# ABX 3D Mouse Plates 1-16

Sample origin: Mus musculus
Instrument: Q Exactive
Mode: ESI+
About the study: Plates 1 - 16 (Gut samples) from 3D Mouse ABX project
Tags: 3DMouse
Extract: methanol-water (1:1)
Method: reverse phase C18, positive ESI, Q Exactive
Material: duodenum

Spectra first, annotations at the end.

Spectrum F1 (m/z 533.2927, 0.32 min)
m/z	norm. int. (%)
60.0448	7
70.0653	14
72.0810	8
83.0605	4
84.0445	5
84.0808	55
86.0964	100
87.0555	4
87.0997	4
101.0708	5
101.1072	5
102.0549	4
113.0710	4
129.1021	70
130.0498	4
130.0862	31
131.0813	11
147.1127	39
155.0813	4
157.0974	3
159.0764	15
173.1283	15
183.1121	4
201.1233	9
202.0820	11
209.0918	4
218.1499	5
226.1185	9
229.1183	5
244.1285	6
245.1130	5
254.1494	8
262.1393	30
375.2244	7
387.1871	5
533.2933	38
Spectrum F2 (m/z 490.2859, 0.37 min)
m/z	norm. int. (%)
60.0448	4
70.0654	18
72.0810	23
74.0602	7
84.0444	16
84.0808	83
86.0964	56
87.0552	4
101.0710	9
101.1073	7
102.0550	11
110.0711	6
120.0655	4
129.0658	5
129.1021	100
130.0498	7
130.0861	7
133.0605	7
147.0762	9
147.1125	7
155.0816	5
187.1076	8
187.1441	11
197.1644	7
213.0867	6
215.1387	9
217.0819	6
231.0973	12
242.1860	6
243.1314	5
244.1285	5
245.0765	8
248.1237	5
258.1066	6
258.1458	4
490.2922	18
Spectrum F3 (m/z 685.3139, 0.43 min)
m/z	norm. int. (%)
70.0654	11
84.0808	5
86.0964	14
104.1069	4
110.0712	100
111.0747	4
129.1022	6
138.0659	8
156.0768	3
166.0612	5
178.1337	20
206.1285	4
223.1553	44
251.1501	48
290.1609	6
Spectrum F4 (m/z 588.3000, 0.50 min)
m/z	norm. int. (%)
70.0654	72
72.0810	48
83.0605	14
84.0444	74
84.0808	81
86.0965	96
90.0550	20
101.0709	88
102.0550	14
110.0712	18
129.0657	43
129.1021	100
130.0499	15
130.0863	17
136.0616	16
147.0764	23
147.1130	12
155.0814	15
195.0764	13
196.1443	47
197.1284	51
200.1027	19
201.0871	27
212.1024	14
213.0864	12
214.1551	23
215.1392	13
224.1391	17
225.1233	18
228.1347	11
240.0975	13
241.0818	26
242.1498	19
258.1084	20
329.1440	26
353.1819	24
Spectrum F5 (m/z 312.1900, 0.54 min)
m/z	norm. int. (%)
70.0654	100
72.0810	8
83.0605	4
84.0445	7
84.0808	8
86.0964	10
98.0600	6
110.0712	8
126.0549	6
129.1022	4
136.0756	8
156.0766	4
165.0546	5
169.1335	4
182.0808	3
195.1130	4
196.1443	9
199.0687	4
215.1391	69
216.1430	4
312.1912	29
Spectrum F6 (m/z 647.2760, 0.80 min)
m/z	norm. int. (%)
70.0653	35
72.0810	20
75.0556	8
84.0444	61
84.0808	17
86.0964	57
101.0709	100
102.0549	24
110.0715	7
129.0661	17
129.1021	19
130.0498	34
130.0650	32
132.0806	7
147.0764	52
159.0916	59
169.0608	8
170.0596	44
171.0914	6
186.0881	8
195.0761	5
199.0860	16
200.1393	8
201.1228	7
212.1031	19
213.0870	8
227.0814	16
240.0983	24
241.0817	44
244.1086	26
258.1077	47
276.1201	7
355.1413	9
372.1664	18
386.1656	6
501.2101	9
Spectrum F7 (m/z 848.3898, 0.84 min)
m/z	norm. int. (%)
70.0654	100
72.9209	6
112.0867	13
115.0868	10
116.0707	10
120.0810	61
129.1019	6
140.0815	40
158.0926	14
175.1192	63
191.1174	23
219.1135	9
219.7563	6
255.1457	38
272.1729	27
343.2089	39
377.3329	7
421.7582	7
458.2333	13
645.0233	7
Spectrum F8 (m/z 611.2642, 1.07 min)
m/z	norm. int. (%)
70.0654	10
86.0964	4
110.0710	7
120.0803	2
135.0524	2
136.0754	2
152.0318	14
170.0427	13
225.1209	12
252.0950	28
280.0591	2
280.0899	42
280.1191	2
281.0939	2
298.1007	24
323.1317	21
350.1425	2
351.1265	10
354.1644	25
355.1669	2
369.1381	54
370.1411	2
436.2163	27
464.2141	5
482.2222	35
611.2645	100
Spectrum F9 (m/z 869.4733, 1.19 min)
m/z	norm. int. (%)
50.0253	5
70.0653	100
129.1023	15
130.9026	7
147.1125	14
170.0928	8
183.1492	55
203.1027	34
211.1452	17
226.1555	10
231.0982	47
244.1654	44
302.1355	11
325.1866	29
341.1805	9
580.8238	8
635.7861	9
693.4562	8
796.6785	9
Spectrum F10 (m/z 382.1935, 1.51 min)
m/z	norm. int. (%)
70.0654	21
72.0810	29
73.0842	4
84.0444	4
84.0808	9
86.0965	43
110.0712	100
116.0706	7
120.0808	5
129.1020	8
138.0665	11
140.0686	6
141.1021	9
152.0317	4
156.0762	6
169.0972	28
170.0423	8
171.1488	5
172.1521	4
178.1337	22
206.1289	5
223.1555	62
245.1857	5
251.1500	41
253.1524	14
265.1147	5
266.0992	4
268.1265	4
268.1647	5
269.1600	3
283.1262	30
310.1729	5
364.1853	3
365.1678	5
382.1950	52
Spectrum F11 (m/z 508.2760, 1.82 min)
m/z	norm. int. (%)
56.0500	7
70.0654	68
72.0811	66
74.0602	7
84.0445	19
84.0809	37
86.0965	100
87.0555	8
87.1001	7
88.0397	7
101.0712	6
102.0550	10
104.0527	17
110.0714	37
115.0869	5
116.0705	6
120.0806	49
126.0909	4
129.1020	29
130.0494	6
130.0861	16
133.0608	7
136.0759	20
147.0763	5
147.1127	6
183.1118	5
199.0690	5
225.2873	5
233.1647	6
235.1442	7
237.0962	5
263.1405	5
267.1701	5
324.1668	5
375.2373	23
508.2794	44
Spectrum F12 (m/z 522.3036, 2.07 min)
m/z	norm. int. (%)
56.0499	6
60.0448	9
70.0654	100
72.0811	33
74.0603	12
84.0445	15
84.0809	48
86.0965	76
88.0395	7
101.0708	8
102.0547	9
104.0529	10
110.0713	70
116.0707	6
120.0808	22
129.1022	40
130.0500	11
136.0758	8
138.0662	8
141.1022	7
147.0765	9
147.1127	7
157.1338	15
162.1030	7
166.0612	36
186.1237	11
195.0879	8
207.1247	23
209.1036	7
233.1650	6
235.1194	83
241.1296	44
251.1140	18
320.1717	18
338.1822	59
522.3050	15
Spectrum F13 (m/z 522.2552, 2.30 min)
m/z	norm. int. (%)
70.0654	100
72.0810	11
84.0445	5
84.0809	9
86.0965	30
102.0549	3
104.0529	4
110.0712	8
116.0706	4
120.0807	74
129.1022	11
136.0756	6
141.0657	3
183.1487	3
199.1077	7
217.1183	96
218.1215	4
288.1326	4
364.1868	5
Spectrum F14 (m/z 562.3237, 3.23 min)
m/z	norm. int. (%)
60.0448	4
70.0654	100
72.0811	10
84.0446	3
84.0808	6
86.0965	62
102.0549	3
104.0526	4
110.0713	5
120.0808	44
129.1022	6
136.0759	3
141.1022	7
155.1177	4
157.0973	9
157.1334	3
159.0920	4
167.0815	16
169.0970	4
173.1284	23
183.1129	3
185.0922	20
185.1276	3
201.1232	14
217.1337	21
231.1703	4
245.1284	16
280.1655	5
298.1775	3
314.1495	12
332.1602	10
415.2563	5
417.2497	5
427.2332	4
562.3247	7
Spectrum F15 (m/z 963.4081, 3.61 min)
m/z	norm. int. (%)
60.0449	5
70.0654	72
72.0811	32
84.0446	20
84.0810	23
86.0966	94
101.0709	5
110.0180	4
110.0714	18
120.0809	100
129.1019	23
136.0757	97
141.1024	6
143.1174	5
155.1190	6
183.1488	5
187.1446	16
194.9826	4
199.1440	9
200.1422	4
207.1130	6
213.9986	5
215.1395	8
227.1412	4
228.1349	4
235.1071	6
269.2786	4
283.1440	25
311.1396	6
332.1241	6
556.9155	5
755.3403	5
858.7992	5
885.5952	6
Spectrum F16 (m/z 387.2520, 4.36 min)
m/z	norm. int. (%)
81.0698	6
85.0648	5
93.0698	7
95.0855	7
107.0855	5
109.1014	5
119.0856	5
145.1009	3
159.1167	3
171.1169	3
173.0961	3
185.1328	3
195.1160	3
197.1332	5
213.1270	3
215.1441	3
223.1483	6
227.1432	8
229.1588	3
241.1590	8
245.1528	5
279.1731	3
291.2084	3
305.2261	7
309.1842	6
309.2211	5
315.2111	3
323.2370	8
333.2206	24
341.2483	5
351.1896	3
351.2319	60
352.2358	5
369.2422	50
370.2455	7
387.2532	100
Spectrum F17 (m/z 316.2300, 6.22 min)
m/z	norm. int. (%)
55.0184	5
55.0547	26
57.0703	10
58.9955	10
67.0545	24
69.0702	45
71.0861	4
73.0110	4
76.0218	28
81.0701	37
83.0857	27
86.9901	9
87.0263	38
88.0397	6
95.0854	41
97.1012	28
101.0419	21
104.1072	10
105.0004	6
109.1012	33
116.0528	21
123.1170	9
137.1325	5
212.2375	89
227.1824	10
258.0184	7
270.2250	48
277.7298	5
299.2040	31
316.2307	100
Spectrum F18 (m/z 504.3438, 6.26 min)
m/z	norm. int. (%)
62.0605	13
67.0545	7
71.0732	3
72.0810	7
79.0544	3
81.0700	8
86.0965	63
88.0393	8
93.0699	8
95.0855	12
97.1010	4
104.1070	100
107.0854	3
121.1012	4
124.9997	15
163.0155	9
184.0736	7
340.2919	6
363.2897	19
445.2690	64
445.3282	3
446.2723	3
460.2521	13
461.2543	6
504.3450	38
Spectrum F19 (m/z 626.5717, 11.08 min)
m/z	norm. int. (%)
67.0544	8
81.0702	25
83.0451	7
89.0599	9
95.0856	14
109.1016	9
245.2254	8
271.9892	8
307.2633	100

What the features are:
F1 (533.2927): C22H41N6O9+; most likely C22H40N6O9 as [M+H]+. No structure assigned.
Structure candidates for C22H40N6O9 [M+H]+, most likely first: CC(C)CC(NC(=O)C(CO)NC(=O)C(C)N)C(=O)NC(CC(=O)O)C(=O)NC(CCCCN)C(=O)O (in silico) (0.15); none of these (0.85)
F2 (490.2859): The ion is C21H40N5O8+.
F3 (685.3139): The ion is C28H45N8O12+. Likely class: Polypeptides.
F4 (588.3000): C24H42N7O10+; most likely C24H41N7O10 as [M+H]+. No structure assigned. Likely class: Polypeptides.
F5 (312.1900): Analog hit: prolylprolyllysine | NCCCCC(NC(=O)C1CCCN1C(=O)C1CCCN1)C(=O)O | [M+H]+ | delta -29.0265 | -CH3N. So [M+H]+ of C15H25N3O4. The link is tentative.
F6 (647.2760): C28H39N8O10+; most likely C28H38N8O10 as [M+H]+. No structure assigned. Likely class: Polypeptides.
F7 (848.3898): C36H54N11O13+; most likely C36H53N11O13 as [M+H]+. No structure assigned. Likely class: Polypeptides.
F8 (611.2642): C24H40N6NaO11+; most likely C24H40N6O11 as [M+Na]+. No structure assigned. Likely class: Polypeptides.
F9 (869.4733): C38H65N10O13+; most likely C38H64N10O13 as [M+H]+. No structure assigned.
Structure candidates for C38H64N10O13 [M+H]+, most likely first: CC(C)CC(NC(=O)C1CCCN1C(=O)C(C)NC(=O)C(CCC(=O)O)NC(=O)C(N)C(C)O)C(=O)NC(CC(N)=O)C(=O)N1CCCC1C(=O)NC(CCCCN)C(=O)O (0.18); CCC(C)C(NC(=O)C1CCCN1C(=O)C(C)NC(=O)C(CCC(=O)O)NC(=O)C(N)C(C)O)C(=O)NC(CC(N)=O)C(=O)N1CCCC1C(=O)NC(CCCCN)C(=O)O (in silico) (0.03); none of these (0.79)
F10 (382.1935): C16H29N3NaO6+; most likely C16H29N3O6 as [M+Na]+. No structure assigned.
F11 (508.2760): The ion is C24H38N5O7+. Another ion of the same compound would help confirm this.
F12 (522.3036): C24H40N7O6+; most likely C24H39N7O6 as [M+H]+. No structure assigned.
F13 (522.2552): C24H36N5O8+; most likely C24H35N5O8 as [M+H]+. No structure assigned. Likely class: Polypeptides.
F14 (562.3237): C28H44N5O7+; most likely C28H43N5O7 as [M+H]+. No structure assigned. Likely class: Polypeptides.
Structure candidates for C28H43N5O7 [M+H]+, most likely first: CCC(C)C(NC(=O)C(CO)NC(=O)C1CCCN1C(=O)C(N)Cc1ccccc1)C(=O)NC(C(=O)O)C(C)C (in silico) (0.19); none of these (0.81)
F15 (963.4081): Main product ions: 283.1440 C17H19N2O2+, 136.0757 C8H10NO+, 120.0809 C8H10N+, 86.0966 C5H12N+, 72.0811 C4H10N+, 70.0654 C4H8N+. C46H59N8O15+; most likely C46H58N8O15 as [M+H]+. No structure assigned. Likely class: Polypeptides.
F16 (387.2520): Level 3: related to the [M+H-H2O]+ ion of Dehydrocholic acid, CC(CCC(=O)O)C1CCC2C3C(=O)CC4CC(=O)CCC4(C)C3CC(=O)C12C, with +H2 (+2.0157 Da). That gives C24H35O4+. The link is tentative.
F17 (316.2300): C17H34NO2S+; most likely C17H33NO2S as [M+H]+. No structure assigned. Likely class: Carboxylic acids and derivatives.
Structure candidates for C17H33NO2S [M+H]+, most likely first: 2-tridecyl-1,3-thiazolidine-4-carboxylic acid, CCCCCCCCCCCCCC1NC(C(=O)O)CS1 (0.42); none of these (0.58)
F18 (504.3438): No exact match. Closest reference: LPC O-16:1 ([M+Na]+ 502.3268), shifted by +2.0157 (+H2). Likely C24H52NO6P, observed as [M+Na]+. The formula is firmer than the structure.
F19 (626.5717): C38H76NO5+; most likely C38H72O5 as [M+NH4]+. No structure assigned.
Structure candidates for C38H72O5 [M+NH4]+, most likely first: CCCCCC=CCC=CCCCCCCCC(=O)OCCOCCOCCOCCCCCCCCCCCCCC (in silico) (0.16); none of these (0.84)
